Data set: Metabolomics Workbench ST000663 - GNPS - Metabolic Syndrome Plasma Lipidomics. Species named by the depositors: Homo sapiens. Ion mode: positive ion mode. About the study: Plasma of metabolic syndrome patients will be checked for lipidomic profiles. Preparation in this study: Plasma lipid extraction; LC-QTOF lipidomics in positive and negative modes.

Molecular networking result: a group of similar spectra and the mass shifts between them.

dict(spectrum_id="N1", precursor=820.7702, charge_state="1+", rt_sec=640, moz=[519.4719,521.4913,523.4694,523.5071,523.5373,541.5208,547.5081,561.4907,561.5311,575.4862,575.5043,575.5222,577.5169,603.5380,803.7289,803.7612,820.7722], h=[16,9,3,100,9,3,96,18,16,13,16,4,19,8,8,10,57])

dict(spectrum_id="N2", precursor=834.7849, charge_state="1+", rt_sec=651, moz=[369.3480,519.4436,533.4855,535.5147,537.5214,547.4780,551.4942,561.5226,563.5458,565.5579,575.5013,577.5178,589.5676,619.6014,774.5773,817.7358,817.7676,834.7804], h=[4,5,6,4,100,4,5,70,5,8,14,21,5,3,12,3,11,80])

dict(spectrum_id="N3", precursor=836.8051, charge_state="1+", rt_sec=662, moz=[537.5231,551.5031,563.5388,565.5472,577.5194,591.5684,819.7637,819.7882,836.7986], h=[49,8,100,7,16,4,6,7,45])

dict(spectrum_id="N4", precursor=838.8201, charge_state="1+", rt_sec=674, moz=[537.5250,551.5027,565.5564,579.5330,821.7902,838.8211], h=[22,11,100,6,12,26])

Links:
N4 = N3 +H2 (2.0150)
N3 = N2 +H2 (2.0203)
N2 = N1 +CH2 (14.0146)

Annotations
N3: Tentative composition C53H106NO5+.
N4: Tentative composition C53H108NO5+.
N2: Peaks explained: 561.5226 C37H69O3+, 537.5214 C35H69O3+. C53H100O5, [M+NH4]+: TG O-50:2 or an isomer (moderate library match). Sum composition; the individual chains are not resolved.
N1: Tentative composition C52H102NO5+.
